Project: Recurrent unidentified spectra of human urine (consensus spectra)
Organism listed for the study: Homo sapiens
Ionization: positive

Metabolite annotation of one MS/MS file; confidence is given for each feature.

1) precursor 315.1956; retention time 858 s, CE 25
111.0805	3
147.0809	3
163.0027	3
187.1118	100	C13H15O+
199.1122	5	C14H15O+
213.1274	4
214.9180	4
223.9034	3
227.1433	6	C16H19O+ (loss of C4H8O2)
227.1783	3
232.9283	9
243.9032	3
244.8862	3
250.9400	3
251.8989	8
268.9110	3
269.1899	14	C19H25O+ (loss of CH2O2)
269.9090	4
275.0024	4
297.1854	3
309.9021	5
315.1955	62	precursor
Call: Likely formula C20H26O3 ([M+H]+, ion C20H27O3+).
Candidates for C20H26O3 [M+H]+, with the chance of each: CC(C)c1ccc2c(c1)C(=O)CC1C(C)(C(=O)O)CCCC21C (0.35); CC(C)c1ccc2c(c1)C(=O)CC1C(C)(OC=O)CCCC21C (0.04); none of these (0.61)

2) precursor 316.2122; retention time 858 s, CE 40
60.0807	6	C3H10N+
69.0700	4	C5H9+
81.0698	5	C6H9+
84.9598	23
85.0283	14	C4H5O2+
86.0963	5	C5H12N+
91.0540	4	C7H7+
93.0699	5	C7H9+
95.0856	100	C7H11+
102.9700	7
113.0961	56	C7H13O+
144.9924	5
176.9382	7
187.1115	13	C13H15O+
188.1151	23
195.9088	12
204.9324	5
207.0129	5
213.9191	10
214.9169	6
223.9035	8
249.0239	7
Call: Composition C16H30NO5+; not identified further.

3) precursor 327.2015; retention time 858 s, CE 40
81.0698	3
84.9597	3
87.0440	6	C4H7O2+
89.0598	100	C4H9O2+ (piece *CCOCCO)
98.9840	4
107.0700	3
109.1010	3
123.1167	5	C9H15+
133.0858	8	C6H13O3+ (piece *CCOCCOCCO)
137.0598	6	C8H9O2+
164.0704	3
178.2275	2
180.9948	7
199.0051	6
223.0056	8
241.0156	3
252.9102	4
266.9943	3
270.9207	3
280.9049	3
285.0056	5
298.9159	3
Call: C14H30O8, seen as [M+H]+; assigned to heptaethylene glycol, OCCOCCOCCOCCOCCOCCOCCO. Class: Organooxygen compounds.
Candidates for C14H30O8 [M+H]+, with the chance of each: heptaethylene glycol, OCCOCCOCCOCCOCCOCCOCCO (0.94); none of these (0.06)

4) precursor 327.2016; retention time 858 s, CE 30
87.0441	3
89.0599	100	C4H9O2+ (piece *CCOCCO)
98.9844	7
123.0440	4	C7H7O2+
123.1168	5	C9H15+
133.0645	3
133.0861	27	C6H13O3+ (piece *CCOCCOCCO)
137.0598	17	C8H9O2+
151.0756	3
161.0596	2
163.0753	5	C10H11O2+
262.8947	2
280.9051	5
281.9054	2
Call: C14H30O8, seen as [M+H]+; assigned to heptaethylene glycol, OCCOCCOCCOCCOCCOCCOCCO. Class: Organooxygen compounds.
Candidates for C14H30O8 [M+H]+, with the chance of each: heptaethylene glycol, OCCOCCOCCOCCOCCOCCOCCO (0.94); none of these (0.06)

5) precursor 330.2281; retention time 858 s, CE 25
60.0810	9	C3H10N+
81.0700	3	C6H9+
85.0287	52	C4H5O2+
98.9844	2
106.8894	2
107.0858	2
109.1015	35	C8H13+
123.1169	5	C9H15+
133.1015	14	C10H13+
144.1021	4	C7H14NO2+
151.1120	23	C10H15O+
169.1222	5	C10H17O2+
196.1127	2
204.8736	2
209.1651	4
226.0042	2
253.1439	14	C14H21O4+ (loss of C3H11NO)
288.0041	7
306.9048	2
307.0149	2
307.0492	2
330.2280	100	precursor
Call: Level 3: CAR 10:1;O | C17H31NO5 | [M+H]+. The places of the oxygens and of any double bond are not determined.

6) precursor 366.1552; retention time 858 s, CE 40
53.0387	3
60.0809	4	C3H10N+
81.0337	100	C5H5O+
85.0287	30	C4H5O2+
125.0236	13	C6H5O3+
136.0760	15	C8H10NO+
144.0810	3
144.1020	4	C7H14NO2+
178.2258	2
190.0865	9	C11H12NO2+
209.0445	4	C10H9O5+
Call: Composition C18H24NO7+; not identified further.

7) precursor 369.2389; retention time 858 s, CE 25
100.0759	62	C5H10NO+
169.1338	100	C9H17N2O+
269.1499	5	C13H21N2O4+
270.1704	4	C14H24NO4+ (loss of C5H9NO)
351.2284	4
369.2389	96	precursor
Call: Best ion formula, uncertain: C19H33N2O5+.

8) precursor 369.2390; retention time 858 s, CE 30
100.0760	100	C5H10NO+
169.1338	86	C9H17N2O+
269.1498	5	C13H21N2O4+
270.1704	6	C14H24NO4+ (loss of C5H9NO)
351.2282	3
352.2121	3
369.2390	34	precursor
Call: Best ion formula, uncertain: C19H33N2O5+.

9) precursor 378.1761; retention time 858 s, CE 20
62.9573	4
64.0524	5
79.0546	3
107.0857	10	C8H11+
125.0068	4
139.1119	4	C9H15O+
147.0925	4
149.0965	32	C10H13O+
167.1071	79	C10H15O2+
175.0873	10
185.1175	100	C10H17O3+
196.8824	3
202.0860	8	C12H12NO2+
203.0705	13	C12H11O3+
219.0768	5
247.1312	4
291.1352	14
305.2045	3
315.0902	4
335.1248	22
349.7458	4
355.0494	10
Call: Likely formula C16H24O9 ([M+NH4]+, ion C16H28NO9+).

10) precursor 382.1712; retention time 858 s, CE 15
54.9494	4
63.9575	4
68.0666	4
73.9210	4
143.1069	19	C8H15O2+
167.0290	4
168.8975	5
171.1019	100	C9H15O3+
178.8758	4
189.1125	66	C9H17O4+
206.1388	5	C9H20NO4+
207.0994	10
357.4070	4
359.8258	4
362.0931	4
Call: Likely formula C15H24O10 ([M+NH4]+, ion C15H28NO10+).

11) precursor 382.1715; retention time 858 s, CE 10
91.0813	3
143.1069	7	C8H15O2+
162.9143	2
166.1506	3
170.0346	3
171.1019	100	C9H15O3+
189.1125	74	C9H17O4+
206.1392	8	C9H20NO4+
207.0658	3
207.0995	5
209.2198	3
289.7034	3
342.0097	7
347.1337	3
359.0128	3
374.9200	3
377.9352	3
382.1726	13	precursor
Call: Likely formula C15H24O10 ([M+NH4]+, ion C15H28NO10+).

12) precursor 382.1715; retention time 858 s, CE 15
65.8968	3
136.0483	4
143.1070	18	C8H15O2+
150.0390	2
158.9238	4
171.1019	100	C9H15O3+
189.1125	96	C9H17O4+
206.1184	4	C12H16NO2+
206.1391	7	C9H20NO4+
207.0999	9
214.9862	5
244.0432	6
251.1500	4
261.9959	4
310.1851	4
319.0591	4
322.0622	4
359.0112	4
367.1566	3
367.3377	4
373.0783	4
Call: Likely formula C15H24O10 ([M+NH4]+, ion C15H28NO10+).

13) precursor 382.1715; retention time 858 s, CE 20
65.9850	3
101.1372	3
125.0964	5	C8H13O+
127.8845	3
143.1070	19	C8H15O2+
152.1092	3
171.1020	100	C9H15O3+
189.1126	72	C9H17O4+
206.0806	3
207.0659	5	C11H11O4+
207.0996	11
260.9918	4
298.7342	3
331.8333	3
340.8701	3
378.7180	2
Call: Likely formula C15H24O10 ([M+NH4]+, ion C15H28NO10+).

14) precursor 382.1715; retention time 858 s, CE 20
64.0671	3
84.0243	3
97.1013	6	C7H13+
143.1070	33	C8H15O2+
146.1312	6
148.0040	10
171.1018	100	C9H15O3+
189.0335	5
189.1124	50	C9H17O4+
207.0992	23
228.2254	3
251.8325	6
267.1686	7
368.3443	7
Call: Likely formula C15H24O10 ([M+NH4]+, ion C15H28NO10+).

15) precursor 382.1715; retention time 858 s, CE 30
55.0544	4	C4H7+
76.8937	4
92.0882	4
97.1015	26	C7H13+
100.1123	5
114.0336	4
125.0964	23	C8H13O+
141.0178	5	C6H5O4+
143.1070	100	C8H15O2+
147.0546	3
148.0043	9
150.9438	3
171.1019	75	C9H15O3+
178.2270	11
186.9921	5
189.1123	53	C9H17O4+
206.0903	6
206.1181	9	C12H16NO2+
207.0996	11
221.0262	9
269.1104	4
Call: Likely formula C15H24O10 ([M+NH4]+, ion C15H28NO10+).

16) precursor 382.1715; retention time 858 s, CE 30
97.1014	28	C7H13+
125.0963	12	C8H13O+
143.1070	100	C8H15O2+
148.0040	8
170.0605	7	C11H8NO+
171.1019	58	C9H15O3+
173.1545	5	C10H21O2+
189.1127	41	C9H17O4+
207.0993	13
267.1681	6
312.3177	5
354.7975	6
Call: Likely formula C15H24O10 ([M+NH4]+, ion C15H28NO10+).

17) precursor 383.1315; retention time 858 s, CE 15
59.0491	3
87.0442	39	C4H7O2+
89.0598	23	C4H9O2+
103.0390	3
103.0754	6	C5H11O2+
131.0704	21	C6H11O3+
133.0860	24	C6H13O3+
147.1015	3
175.0965	19	C8H15O4+
177.1121	6	C8H17O4+
199.0213	4
207.0992	100	C10H16NaO3+
207.1225	2
219.1228	3
383.1311	65	precursor
Call: Likely formula C16H24O9 ([M+Na]+, ion C16H24NaO9+).

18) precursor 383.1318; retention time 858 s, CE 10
207.0994	43	C10H16NaO3+
383.1317	100	precursor
Call: Likely formula C16H24O9 ([M+Na]+, ion C16H24NaO9+).
Candidates for C16H24O9 [M+Na]+, with the chance of each: CC(=CC1C(C(=O)OC2OC(C(=O)O)C(O)C(O)C2O)C1(C)C)CO (0.12); none of these (0.88)

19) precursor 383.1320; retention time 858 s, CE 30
66.9787	2
81.0699	3
125.0965	2
134.0966	4
139.0672	2
143.1072	3
144.1101	5
168.2132	2
172.1057	3
189.1124	2
207.0995	100	C10H16NaO3+
255.0844	2
305.1302	3
383.1297	2	precursor
Call: Likely formula C16H24O9 ([M+Na]+, ion C16H24NaO9+).
Candidates for C16H24O9 [M+Na]+, with the chance of each: CC(=CC1C(C(=O)OC2OC(C(=O)O)C(O)C(O)C2O)C1(C)C)CO (0.11); none of these (0.89)

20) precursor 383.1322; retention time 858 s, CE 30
67.0729	3
81.0700	6	C6H9+
95.0856	3
121.0204	3
183.0791	2
189.0894	3
199.0223	3
207.0659	12	C11H11O4+
207.0997	100	C10H16NaO3+
207.1368	2
253.8603	2
293.8086	2
301.8265	2
308.9006	4
330.2955	3
Call: Likely formula C16H24O9 ([M+Na]+, ion C16H24NaO9+).
Candidates for C16H24O9 [M+Na]+, with the chance of each: CC(=CC1C(C(=O)OC2OC(C(=O)O)C(O)C(O)C2O)C1(C)C)CO (0.11); none of these (0.89)

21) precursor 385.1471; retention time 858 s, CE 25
83.0493	2
95.0492	4	C6H7O+
109.0648	2
191.0697	2
191.1061	3
191.1182	3
191.1433	2
199.0213	8	C6H8NaO6+
207.0991	3
209.0269	4	C4H10NaO8+
209.0808	11	C11H13O4+
209.1149	100	C10H18NaO3+
209.1538	3
227.1637	2
248.8994	2
264.1589	2
292.0034	2
305.1577	3
385.1473	5	precursor
Call: Likely formula C16H26O9 ([M+Na]+, ion C16H26NaO9+).

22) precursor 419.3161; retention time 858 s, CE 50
57.0699	22	C4H9+
71.0855	21	C5H11+
72.0541	7
81.0699	9	C6H9+
85.1012	11	C6H13+
93.0699	9	C7H9+
130.9995	7
132.0809	11
143.0002	8
149.0235	100	C8H5O3+
158.0834	8
159.0915	6
163.0278	7
174.9890	7
223.9577	7
226.1031	6
240.0540	8
243.1137	8
282.0452	6
313.0327	6
317.1071	6
392.2554	7
Call: Likely formula C26H42O4 ([M+H]+, ion C26H43O4+). Class: Benzene and substituted derivatives.
Candidates for C26H42O4 [M+H]+, with the chance of each: Diisononyl phthalate, CC(C)CCCCCCOC(=O)c1ccccc1C(=O)OCCCCCCC(C)C (0.24); Octyl decyl phthalate, CCCCCCCCCCOC(=O)c1ccccc1C(=O)OCCCCCCCC (0.06); Dinonyl phthalate, CCCCCCCCCOC(=O)c1ccccc1C(=O)OCCCCCCCCC (0.04); none of these (0.66)

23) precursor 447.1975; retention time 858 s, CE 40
55.0542	12	C4H7+
83.0605	22	C4H7N2+
84.0446	100	C4H6NO+
84.9596	5
97.1013	18	C7H13+
101.0709	10	C4H9N2O+
113.0231	5	C5H5O3+
125.0963	29	C8H13O+
127.0502	7	C5H7N2O2+
129.0659	25	C5H9N2O2+
130.0499	49	C5H8NO3+
141.0181	7	C6H5O4+
142.1228	21	C8H16NO+
149.0232	7	C8H5O3+
159.0289	5	C6H7O5+
243.0897	6
271.0933	5	C11H15N2O6+
271.1330	6	C17H19O3+
287.0876	15	C11H15N2O7+
288.0714	38	C11H14NO8+
305.0982	11	C11H17N2O8+
383.1797	6
Call: Composition C19H31N2O10+; not identified further. Class: Carboxylic acids and derivatives.

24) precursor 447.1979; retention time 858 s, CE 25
83.0603	9	C4H7N2+
84.0446	20	C4H6NO+
97.1011	8	C7H13+
125.0964	32	C8H13O+
129.0659	9	C5H9N2O2+
130.0499	15	C5H8NO3+
141.0181	7	C6H5O4+
142.1228	23	C8H16NO+
208.1048	5
225.1595	7	C12H21N2O2+
253.1550	25	C13H21N2O3+
271.0930	10	C11H15N2O6+
287.0874	29	C11H15N2O7+
288.0714	100	C11H14NO8+
305.0982	41	C11H17N2O8+
306.0822	30	C11H16NO9+
323.1086	8	C11H19N2O9+
381.1831	8
387.1042	5
405.1136	14
412.1599	6	C19H26NO9+ (loss of H2O + NH3)
429.1850	16
Call: Composition C19H31N2O10+; not identified further.

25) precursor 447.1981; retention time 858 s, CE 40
55.0542	15	C4H7+
81.0699	6	C6H9+
83.0606	25	C4H7N2+
83.0855	5	C6H11+
84.0446	100	C4H6NO+
84.9597	7
85.0283	7	C4H5O2+
97.1011	14	C7H13+
101.0710	13	C4H9N2O+
125.0963	35	C8H13O+
129.0661	22	C5H9N2O2+
130.0500	53	C5H8NO3+
141.0181	12	C6H5O4+
142.1228	17	C8H16NO+
243.0900	8
262.0189	9	C8H8NO9+
271.0922	7	C11H15N2O6+
287.0872	11	C11H15N2O7+
288.0714	46	C11H14NO8+
305.0977	7	C11H17N2O8+
343.1126	6
383.1805	7
Call: Composition C19H31N2O10+; not identified further. Class: Carboxylic acids and derivatives.
